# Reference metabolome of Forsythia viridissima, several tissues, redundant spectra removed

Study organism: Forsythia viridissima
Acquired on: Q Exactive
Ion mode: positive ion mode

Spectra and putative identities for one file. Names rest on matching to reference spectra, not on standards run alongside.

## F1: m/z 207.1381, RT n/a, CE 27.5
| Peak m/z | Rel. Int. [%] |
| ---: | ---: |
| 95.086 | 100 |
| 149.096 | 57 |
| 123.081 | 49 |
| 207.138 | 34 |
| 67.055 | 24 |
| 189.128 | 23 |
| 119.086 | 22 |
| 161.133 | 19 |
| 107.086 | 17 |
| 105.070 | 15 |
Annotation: Composition C13H19O2+; not identified further.
Peaks: 207.138: precursor; 189.128: C13H17O+; 161.133: C12H17+; 149.096: C10H13O+; 123.081: C8H11O+; 119.086: C9H11+; 107.086: C8H11+; 105.070: C8H9+; 95.086: C7H11+; 67.055: C5H7+
Candidates for C13H18O2 [M+H]+, with the chance of each: 4-Oxo-b-ionone, CC(=O)C=CC1=C(C)C(=O)CCC1(C)C, p=0.08; 3,5,5-trimethyl-4-[(E)-3-oxobut-1-enyl]cyclohex-2-en-1-one, CC(=O)C=CC1C(C)=CC(=O)CC1(C)C, p=0.05; not listed, p=0.87

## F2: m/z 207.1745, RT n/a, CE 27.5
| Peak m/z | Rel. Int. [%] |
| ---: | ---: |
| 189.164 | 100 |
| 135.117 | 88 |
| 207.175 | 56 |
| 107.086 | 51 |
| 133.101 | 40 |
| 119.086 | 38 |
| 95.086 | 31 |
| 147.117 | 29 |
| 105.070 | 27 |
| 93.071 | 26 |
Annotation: Composition C14H23O+; not identified further.
Peaks: 207.175: precursor; 189.164: C14H21+; 147.117: C11H15+; 135.117: C10H15+; 133.101: C10H13+; 119.086: C9H11+; 107.086: C8H11+; 105.070: C8H9+; 95.086: C7H11+; 93.071: C7H9+

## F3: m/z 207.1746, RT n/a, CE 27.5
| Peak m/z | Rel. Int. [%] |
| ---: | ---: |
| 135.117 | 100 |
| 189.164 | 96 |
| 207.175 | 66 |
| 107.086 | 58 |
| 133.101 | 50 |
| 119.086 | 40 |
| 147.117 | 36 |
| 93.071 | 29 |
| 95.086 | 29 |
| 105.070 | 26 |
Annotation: Composition C14H23O+; not identified further.
Peaks: 207.175: precursor; 189.164: C14H21+; 147.117: C11H15+; 135.117: C10H15+; 133.101: C10H13+; 119.086: C9H11+; 107.086: C8H11+; 105.070: C8H9+; 95.086: C7H11+; 93.071: C7H9+

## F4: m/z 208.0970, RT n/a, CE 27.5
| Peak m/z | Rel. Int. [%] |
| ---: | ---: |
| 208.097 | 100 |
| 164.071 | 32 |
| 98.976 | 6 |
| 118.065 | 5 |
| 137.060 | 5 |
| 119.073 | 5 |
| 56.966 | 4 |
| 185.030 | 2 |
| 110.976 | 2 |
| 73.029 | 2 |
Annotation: C11H14NO3+; most likely C11H13NO3 as [M+H]+. No structure assigned.
Peaks: 208.097: precursor; 164.071: C9H10NO2+; 137.060: C8H9O2+; 119.073: C8H9N+•; 118.065: C8H8N+; 73.029: C3H5O2+
Candidates for C11H13NO3 [M+H]+, with the chance of each: 4-morpholinobenzoic acid, O=C(O)c1ccc(N2CCOCC2)cc1, p=0.41; 2-[4-(3-hydroxyazetidin-1-yl)phenyl]acetic acid, O=C(O)Cc1ccc(N2CC(O)C2)cc1, p=0.12; 3-morpholin-4-ylbenzoic acid, O=C(O)c1cccc(N2CCOCC2)c1, p=0.08; not listed, p=0.39

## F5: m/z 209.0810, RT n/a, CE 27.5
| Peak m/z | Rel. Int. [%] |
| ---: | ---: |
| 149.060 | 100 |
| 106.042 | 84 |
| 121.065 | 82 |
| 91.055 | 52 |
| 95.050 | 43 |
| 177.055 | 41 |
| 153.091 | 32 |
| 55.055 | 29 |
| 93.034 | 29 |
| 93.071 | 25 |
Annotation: Composition C11H13O4+; not identified further.
Peaks: 177.055: C10H9O3+; 153.091: C9H13O2+; 149.060: C9H9O2+; 121.065: C8H9O+; 106.042: C7H6O+•; 95.050: C6H7O+; 93.071: C7H9+; 93.034: C6H5O+; 91.055: C7H7+; 55.055: C4H7+

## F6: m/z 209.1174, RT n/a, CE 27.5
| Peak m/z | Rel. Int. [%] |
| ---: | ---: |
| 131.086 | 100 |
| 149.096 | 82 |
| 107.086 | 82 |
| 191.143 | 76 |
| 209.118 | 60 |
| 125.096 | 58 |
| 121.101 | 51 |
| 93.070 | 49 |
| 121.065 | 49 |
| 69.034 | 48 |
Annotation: Composition C12H17O3+; not identified further.
Peaks: 209.118: precursor; 149.096: C10H13O+; 131.086: C10H11+; 125.096: C8H13O+; 121.101: C9H13+; 121.065: C8H9O+; 107.086: C8H11+; 93.070: C7H9+; 69.034: C4H5O+

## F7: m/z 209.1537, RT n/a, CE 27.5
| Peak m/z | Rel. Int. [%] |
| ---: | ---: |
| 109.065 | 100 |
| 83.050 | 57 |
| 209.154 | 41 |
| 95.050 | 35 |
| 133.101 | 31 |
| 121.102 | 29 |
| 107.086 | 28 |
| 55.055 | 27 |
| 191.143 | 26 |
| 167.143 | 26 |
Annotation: Composition C13H21O2+; not identified further.
Peaks: 209.154: precursor; 191.143: C13H19O+; 167.143: C11H19O+; 133.101: C10H13+; 121.102: C9H13+; 109.065: C7H9O+; 107.086: C8H11+; 95.050: C6H7O+; 83.050: C5H7O+; 55.055: C4H7+

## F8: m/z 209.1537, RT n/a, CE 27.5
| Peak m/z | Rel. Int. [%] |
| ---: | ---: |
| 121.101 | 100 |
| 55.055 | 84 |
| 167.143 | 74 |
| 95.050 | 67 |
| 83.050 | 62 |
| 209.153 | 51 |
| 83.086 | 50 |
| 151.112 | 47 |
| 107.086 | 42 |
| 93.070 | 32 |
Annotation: Composition C13H21O2+; not identified further.
Peaks: 209.153: precursor; 167.143: C11H19O+; 151.112: C10H15O+; 121.101: C9H13+; 107.086: C8H11+; 95.050: C6H7O+; 93.070: C7H9+; 83.086: C6H11+; 83.050: C5H7O+; 55.055: C4H7+

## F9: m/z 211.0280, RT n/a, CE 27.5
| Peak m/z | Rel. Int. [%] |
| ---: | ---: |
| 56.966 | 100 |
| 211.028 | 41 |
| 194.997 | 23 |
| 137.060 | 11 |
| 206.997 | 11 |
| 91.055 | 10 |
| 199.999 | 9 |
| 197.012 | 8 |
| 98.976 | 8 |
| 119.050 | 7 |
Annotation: Unknown.

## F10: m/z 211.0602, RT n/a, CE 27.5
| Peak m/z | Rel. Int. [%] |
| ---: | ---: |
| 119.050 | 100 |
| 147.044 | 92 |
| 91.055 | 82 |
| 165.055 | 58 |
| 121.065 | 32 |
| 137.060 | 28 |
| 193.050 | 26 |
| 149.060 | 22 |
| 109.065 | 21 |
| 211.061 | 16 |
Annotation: C10H11O5+; most likely C10H10O5 as [M+H]+. No structure assigned.
Peaks: 211.061: precursor; 193.050: C10H9O4+; 165.055: C9H9O3+; 149.060: C9H9O2+; 147.044: C9H7O2+; 137.060: C8H9O2+; 121.065: C8H9O+; 119.050: C8H7O+; 109.065: C7H9O+; 91.055: C7H7+

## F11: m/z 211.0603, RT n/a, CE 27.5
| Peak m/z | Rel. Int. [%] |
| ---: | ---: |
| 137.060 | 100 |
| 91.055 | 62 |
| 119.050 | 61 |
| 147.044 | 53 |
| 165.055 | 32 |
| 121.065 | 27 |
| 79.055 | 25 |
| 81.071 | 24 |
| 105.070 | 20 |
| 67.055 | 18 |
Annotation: C10H11O5+; most likely C10H10O5 as [M+H]+. No structure assigned.
Peaks: 165.055: C9H9O3+; 147.044: C9H7O2+; 137.060: C8H9O2+; 121.065: C8H9O+; 119.050: C8H7O+; 105.070: C8H9+; 91.055: C7H7+; 81.071: C6H9+; 79.055: C6H7+; 67.055: C5H7+

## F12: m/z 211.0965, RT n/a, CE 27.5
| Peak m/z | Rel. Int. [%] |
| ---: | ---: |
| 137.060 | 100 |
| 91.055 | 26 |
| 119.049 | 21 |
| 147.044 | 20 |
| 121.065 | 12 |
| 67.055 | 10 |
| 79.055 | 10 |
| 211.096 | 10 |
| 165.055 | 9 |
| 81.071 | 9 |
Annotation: Composition C11H15O4+; not identified further.
Peaks: 211.096: precursor; 165.055: C9H9O3+; 147.044: C9H7O2+; 137.060: C8H9O2+; 121.065: C8H9O+; 119.049: C8H7O+; 91.055: C7H7+; 81.071: C6H9+; 79.055: C6H7+; 67.055: C5H7+

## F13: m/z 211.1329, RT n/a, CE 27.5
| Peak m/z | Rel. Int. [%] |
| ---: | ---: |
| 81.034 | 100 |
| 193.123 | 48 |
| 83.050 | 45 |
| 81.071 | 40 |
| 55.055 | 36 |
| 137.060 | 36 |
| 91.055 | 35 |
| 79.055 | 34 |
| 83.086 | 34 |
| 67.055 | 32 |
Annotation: Composition C12H19O3+; not identified further.
Peaks: 193.123: C12H17O2+; 137.060: C8H9O2+; 91.055: C7H7+; 83.086: C6H11+; 83.050: C5H7O+; 81.071: C6H9+; 81.034: C5H5O+; 79.055: C6H7+; 67.055: C5H7+; 55.055: C4H7+
Candidates for C12H18O3 [M+H]+, with the chance of each: 2-furan-octanoic acid, O=C(O)CCCCCCCc1ccco1, p=0.47; not listed, p=0.53

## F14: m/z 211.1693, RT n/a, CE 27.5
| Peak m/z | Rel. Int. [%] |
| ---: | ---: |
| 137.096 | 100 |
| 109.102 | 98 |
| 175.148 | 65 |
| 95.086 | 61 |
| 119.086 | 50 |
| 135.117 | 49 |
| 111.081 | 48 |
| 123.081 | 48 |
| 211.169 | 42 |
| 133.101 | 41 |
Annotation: Composition C13H23O2+; not identified further.
Peaks: 211.169: precursor; 175.148: C13H19+; 137.096: C9H13O+; 135.117: C10H15+; 133.101: C10H13+; 123.081: C8H11O+; 111.081: C7H11O+; 109.102: C8H13+; 95.086: C7H11+

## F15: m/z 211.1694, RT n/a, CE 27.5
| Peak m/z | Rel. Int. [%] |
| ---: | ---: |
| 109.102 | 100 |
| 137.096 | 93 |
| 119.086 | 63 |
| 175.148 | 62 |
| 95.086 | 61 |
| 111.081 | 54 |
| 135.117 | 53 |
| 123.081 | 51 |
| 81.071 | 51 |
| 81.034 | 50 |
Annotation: Composition C13H23O2+; not identified further.
Peaks: 175.148: C13H19+; 137.096: C9H13O+; 135.117: C10H15+; 123.081: C8H11O+; 111.081: C7H11O+; 109.102: C8H13+; 95.086: C7H11+; 81.071: C6H9+; 81.034: C5H5O+

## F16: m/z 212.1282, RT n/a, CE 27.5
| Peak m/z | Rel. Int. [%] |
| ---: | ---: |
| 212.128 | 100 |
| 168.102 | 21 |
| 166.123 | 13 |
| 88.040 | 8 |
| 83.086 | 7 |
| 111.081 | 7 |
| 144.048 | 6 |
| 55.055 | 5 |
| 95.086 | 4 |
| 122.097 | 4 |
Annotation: C11H18NO3+; most likely C11H17NO3 as [M+H]+. No structure assigned.
Peaks: 212.128: precursor; 168.102: C9H14NO2+; 166.123: C10H16NO+; 122.097: C8H12N+; 111.081: C7H11O+; 95.086: C7H11+; 88.040: C3H6NO2+; 83.086: C6H11+; 55.055: C4H7+

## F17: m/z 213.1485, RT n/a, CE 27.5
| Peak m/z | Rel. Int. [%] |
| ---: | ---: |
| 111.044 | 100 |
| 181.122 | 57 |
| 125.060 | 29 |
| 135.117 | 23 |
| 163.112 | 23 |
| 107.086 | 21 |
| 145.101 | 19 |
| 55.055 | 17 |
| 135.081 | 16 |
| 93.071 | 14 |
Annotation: Composition C12H21O3+; not identified further.
Peaks: 181.122: C11H17O2+; 163.112: C11H15O+; 145.101: C11H13+; 135.117: C10H15+; 135.081: C9H11O+; 125.060: C7H9O2+; 111.044: C6H7O2+; 107.086: C8H11+; 93.071: C7H9+; 55.055: C4H7+

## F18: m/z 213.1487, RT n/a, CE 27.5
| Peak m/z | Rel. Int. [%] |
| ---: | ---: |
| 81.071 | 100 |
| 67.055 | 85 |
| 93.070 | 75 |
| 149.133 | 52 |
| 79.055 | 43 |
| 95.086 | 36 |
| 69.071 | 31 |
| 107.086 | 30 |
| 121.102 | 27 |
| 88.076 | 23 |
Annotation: Composition C12H21O3+; not identified further.
Peaks: 149.133: C11H17+; 121.102: C9H13+; 107.086: C8H11+; 95.086: C7H11+; 93.070: C7H9+; 81.071: C6H9+; 79.055: C6H7+; 69.071: C5H9+; 67.055: C5H7+
Candidates for C12H22O4 [M+H-H2O]+, with the chance of each: Dodecanedioic acid, O=C(O)CCCCCCCCCCC(=O)O, p=0.13; not listed, p=0.87

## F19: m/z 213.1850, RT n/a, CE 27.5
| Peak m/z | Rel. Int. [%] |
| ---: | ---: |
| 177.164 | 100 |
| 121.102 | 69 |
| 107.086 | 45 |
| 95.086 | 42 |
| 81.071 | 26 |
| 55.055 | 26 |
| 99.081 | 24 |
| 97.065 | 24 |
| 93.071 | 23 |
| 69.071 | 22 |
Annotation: Composition C13H25O2+; not identified further.
Peaks: 177.164: C13H21+; 107.086: C8H11+; 99.081: C6H11O+; 97.065: C6H9O+; 95.086: C7H11+; 93.071: C7H9+; 81.071: C6H9+; 69.071: C5H9+; 55.055: C4H7+

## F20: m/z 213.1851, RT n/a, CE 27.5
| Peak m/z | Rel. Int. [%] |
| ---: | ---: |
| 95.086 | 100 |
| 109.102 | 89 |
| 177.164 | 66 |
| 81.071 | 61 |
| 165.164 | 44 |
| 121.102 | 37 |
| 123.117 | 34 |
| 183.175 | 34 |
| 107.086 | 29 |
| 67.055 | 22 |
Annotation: Composition C13H25O2+; not identified further.
Peaks: 183.175: C12H23O+; 177.164: C13H21+; 165.164: C12H21+; 123.117: C9H15+; 109.102: C8H13+; 107.086: C8H11+; 95.086: C7H11+; 81.071: C6H9+; 67.055: C5H7+

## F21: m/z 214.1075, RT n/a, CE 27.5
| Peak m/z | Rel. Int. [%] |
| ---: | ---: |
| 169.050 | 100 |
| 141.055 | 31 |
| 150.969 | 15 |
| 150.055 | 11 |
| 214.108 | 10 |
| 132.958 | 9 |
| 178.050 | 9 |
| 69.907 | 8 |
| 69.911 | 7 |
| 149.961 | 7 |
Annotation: Composition C10H16NO4+; not identified further.
Peaks: 214.108: precursor; 169.050: C8H9O4+; 150.055: C8H8NO2+; 141.055: C7H9O3+

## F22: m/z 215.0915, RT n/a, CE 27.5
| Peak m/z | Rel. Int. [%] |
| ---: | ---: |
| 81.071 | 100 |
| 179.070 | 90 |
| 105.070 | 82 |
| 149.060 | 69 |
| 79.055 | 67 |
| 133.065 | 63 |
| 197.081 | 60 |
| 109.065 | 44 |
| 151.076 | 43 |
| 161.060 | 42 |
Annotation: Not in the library, but it fragments like Alyxialactone (CC1C(O)CC2C(CO)C(=O)OCC12) offset by +13.9793 = +O -H2. 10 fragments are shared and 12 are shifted. Ion C10H15O5+, neutral C10H14O5. Treat the relationship as a lead only.
Peaks: 197.081: C10H13O4+; 179.070: C10H11O3+; 161.060: C10H9O2+; 151.076: C9H11O2+; 149.060: C9H9O2+; 133.065: C9H9O+; 109.065: C7H9O+; 105.070: C8H9+; 81.071: C6H9+; 79.055: C6H7+

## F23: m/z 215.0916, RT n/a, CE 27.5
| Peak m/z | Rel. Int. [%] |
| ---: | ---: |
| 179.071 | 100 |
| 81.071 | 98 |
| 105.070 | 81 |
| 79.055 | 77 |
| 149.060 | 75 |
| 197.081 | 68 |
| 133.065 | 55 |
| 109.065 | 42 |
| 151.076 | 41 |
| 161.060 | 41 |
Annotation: C10H15O5+; most likely C10H14O5 as [M+H]+. No structure assigned.
Peaks: 197.081: C10H13O4+; 179.071: C10H11O3+; 161.060: C10H9O2+; 151.076: C9H11O2+; 149.060: C9H9O2+; 133.065: C9H9O+; 109.065: C7H9O+; 105.070: C8H9+; 81.071: C6H9+; 79.055: C6H7+

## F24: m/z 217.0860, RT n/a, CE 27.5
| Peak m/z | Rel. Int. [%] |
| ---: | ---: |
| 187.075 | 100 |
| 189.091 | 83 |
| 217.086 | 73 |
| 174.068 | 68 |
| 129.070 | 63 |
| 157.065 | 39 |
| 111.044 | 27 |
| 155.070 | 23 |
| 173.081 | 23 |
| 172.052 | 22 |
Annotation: Composition C13H13O3+; not identified further.
Peaks: 217.086: precursor; 189.091: C12H13O2+; 187.075: C12H11O2+; 174.068: C11H10O2+•; 172.052: C11H8O2+•; 157.065: C11H9O+; 129.070: C10H9+; 111.044: C6H7O2+

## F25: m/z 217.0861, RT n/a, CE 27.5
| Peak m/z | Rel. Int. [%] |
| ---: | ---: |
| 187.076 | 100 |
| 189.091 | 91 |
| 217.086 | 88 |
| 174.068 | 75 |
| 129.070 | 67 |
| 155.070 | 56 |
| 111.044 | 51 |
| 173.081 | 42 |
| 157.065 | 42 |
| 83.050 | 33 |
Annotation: Composition C13H13O3+; not identified further.
Peaks: 217.086: precursor; 189.091: C12H13O2+; 187.076: C12H11O2+; 174.068: C11H10O2+•; 157.065: C11H9O+; 129.070: C10H9+; 111.044: C6H7O2+; 83.050: C5H7O+

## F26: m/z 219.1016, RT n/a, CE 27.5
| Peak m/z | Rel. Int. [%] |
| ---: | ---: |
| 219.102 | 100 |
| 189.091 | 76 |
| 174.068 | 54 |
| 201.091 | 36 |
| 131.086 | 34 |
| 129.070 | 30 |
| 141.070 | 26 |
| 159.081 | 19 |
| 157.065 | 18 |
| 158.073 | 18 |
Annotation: Composition C13H15O3+; not identified further.
Peaks: 219.102: precursor; 201.091: C13H13O2+; 189.091: C12H13O2+; 174.068: C11H10O2+•; 159.081: C11H11O+; 158.073: C11H10O+•; 157.065: C11H9O+; 141.070: C11H9+; 131.086: C10H11+; 129.070: C10H9+

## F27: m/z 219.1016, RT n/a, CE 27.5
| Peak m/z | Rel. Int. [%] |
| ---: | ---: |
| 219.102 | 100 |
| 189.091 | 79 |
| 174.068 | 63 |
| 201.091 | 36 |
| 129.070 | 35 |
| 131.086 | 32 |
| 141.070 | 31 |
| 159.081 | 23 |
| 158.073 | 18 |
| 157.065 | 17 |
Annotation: Composition C13H15O3+; not identified further.
Peaks: 219.102: precursor; 201.091: C13H13O2+; 189.091: C12H13O2+; 174.068: C11H10O2+•; 159.081: C11H11O+; 158.073: C11H10O+•; 157.065: C11H9O+; 141.070: C11H9+; 131.086: C10H11+; 129.070: C10H9+

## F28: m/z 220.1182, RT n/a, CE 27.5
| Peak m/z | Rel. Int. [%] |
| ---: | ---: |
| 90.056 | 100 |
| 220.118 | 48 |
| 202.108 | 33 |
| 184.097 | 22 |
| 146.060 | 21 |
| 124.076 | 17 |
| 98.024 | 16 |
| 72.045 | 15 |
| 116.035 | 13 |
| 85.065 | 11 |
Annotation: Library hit: pantothenic acid; C9H17NO5; [M+H]+; CC(C)(CO)C(O)C(=O)NCCC(=O)O.
Peaks: 220.118: precursor; 202.108: C9H16NO4+; 184.097: C9H14NO3+; 124.076: C7H10NO+; 116.035: C4H6NO3+ (*C(=O)NCCC(=O)O); 98.024: C4H4NO2+; 90.056: C3H8NO2+; 85.065: C5H9O+; 72.045: C3H6NO+

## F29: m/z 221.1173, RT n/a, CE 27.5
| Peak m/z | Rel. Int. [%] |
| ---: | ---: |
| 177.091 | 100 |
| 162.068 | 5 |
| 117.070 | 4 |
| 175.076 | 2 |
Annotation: Composition C13H17O3+; not identified further.
Peaks: 177.091: C11H13O2+

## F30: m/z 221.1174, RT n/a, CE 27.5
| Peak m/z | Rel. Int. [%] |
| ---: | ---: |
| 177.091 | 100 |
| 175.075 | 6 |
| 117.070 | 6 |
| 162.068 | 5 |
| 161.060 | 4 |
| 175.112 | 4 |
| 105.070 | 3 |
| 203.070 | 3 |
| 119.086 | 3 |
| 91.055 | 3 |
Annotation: Composition C13H17O3+; not identified further.
Peaks: 177.091: C11H13O2+; 175.075: C11H11O2+; 117.070: C9H9+

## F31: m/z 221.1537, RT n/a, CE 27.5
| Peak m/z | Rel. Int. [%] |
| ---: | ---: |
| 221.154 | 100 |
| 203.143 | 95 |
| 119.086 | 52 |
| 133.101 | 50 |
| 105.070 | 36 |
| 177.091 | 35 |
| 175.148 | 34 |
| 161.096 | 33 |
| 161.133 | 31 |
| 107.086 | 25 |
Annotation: Composition C14H21O2+; not identified further.
Peaks: 221.154: precursor; 203.143: C14H19O+; 177.091: C11H13O2+; 175.148: C13H19+; 161.133: C12H17+; 161.096: C11H13O+; 133.101: C10H13+; 119.086: C9H11+; 107.086: C8H11+; 105.070: C8H9+

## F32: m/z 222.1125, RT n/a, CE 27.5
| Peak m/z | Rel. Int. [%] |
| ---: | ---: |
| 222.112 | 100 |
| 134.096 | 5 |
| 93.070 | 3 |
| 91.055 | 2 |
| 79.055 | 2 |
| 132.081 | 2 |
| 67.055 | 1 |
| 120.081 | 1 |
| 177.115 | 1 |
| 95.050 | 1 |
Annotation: Composition C12H16NO3+; not identified further.
Peaks: 222.112: precursor; 134.096: C9H12N+; 132.081: C9H10N+; 120.081: C8H10N+; 95.050: C6H7O+; 93.070: C7H9+; 91.055: C7H7+; 79.055: C6H7+; 67.055: C5H7+

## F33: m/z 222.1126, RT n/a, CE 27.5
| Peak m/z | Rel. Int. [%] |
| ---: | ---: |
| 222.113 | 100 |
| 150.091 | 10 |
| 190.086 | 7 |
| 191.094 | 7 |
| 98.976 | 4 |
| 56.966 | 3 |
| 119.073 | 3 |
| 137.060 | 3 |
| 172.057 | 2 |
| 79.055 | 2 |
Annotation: Composition C12H16NO3+; not identified further.
Peaks: 222.113: precursor; 191.094: C11H13NO2+•; 190.086: C11H12NO2+; 150.091: C9H12NO+; 137.060: C8H9O2+; 119.073: C8H9N+•; 79.055: C6H7+

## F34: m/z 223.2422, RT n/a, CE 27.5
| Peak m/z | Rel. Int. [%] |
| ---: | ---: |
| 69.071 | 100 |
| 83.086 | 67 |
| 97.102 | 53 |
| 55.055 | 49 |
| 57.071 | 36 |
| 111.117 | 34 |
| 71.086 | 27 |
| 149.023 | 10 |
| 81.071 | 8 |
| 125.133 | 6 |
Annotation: Composition C16H31+; not identified further.
Peaks: 125.133: C9H17+; 111.117: C8H15+; 97.102: C7H13+; 83.086: C6H11+; 81.071: C6H9+; 71.086: C5H11+; 69.071: C5H9+; 57.071: C4H9+; 55.055: C4H7+

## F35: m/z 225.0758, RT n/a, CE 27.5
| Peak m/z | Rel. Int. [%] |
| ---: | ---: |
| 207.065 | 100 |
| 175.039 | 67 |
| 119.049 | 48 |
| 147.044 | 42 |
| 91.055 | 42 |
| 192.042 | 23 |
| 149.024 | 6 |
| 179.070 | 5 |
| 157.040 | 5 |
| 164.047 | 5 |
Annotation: Level 2: Sinapic acid | C11H12O5 | [M+H]+ | COc1cc(C=CC(=O)O)cc(OC)c1O No standard was run, so an isomer is possible.
Peaks: 207.065: C11H11O4+; 192.042: C10H8O4+•; 179.070: C10H11O3+; 175.039: C10H7O3+; 149.024: C8H5O3+; 147.044: C9H7O2+ coumaroyl acylium; 119.049: C8H7O+; 91.055: C7H7+ benzyl/tropylium

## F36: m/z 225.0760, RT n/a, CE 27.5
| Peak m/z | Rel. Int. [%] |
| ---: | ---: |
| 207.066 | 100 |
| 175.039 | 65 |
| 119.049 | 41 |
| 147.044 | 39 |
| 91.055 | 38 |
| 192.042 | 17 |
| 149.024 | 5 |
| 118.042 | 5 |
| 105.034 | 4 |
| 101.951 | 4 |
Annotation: Level 2: Sinapic acid | C11H12O5 | [M+H]+ | COc1cc(C=CC(=O)O)cc(OC)c1O.
Peaks: 207.066: C11H11O4+; 192.042: C10H8O4+•; 175.039: C10H7O3+; 149.024: C8H5O3+; 147.044: C9H7O2+ coumaroyl acylium; 119.049: C8H7O+; 91.055: C7H7+ benzyl/tropylium

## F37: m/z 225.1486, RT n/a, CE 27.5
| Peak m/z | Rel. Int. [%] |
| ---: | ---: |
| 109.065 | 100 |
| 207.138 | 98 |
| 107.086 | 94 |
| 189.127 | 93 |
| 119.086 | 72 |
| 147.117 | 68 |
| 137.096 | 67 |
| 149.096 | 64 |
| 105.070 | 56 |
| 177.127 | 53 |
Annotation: C13H21O3+; most likely C13H20O3 as [M+H]+. No structure assigned.
Peaks: 207.138: C13H19O2+; 189.127: C13H17O+; 177.127: C12H17O+; 149.096: C10H13O+; 147.117: C11H15+; 137.096: C9H13O+; 119.086: C9H11+; 109.065: C7H9O+; 107.086: C8H11+; 105.070: C8H9+

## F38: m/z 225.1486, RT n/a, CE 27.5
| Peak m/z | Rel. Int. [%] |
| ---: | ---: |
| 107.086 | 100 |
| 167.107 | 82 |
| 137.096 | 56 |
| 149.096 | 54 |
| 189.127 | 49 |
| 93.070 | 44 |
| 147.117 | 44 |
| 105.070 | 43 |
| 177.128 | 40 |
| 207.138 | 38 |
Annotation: Composition C13H21O3+; not identified further.
Peaks: 207.138: C13H19O2+; 189.127: C13H17O+; 177.128: C12H17O+; 167.107: C10H15O2+; 149.096: C10H13O+; 147.117: C11H15+; 137.096: C9H13O+; 107.086: C8H11+; 105.070: C8H9+; 93.070: C7H9+
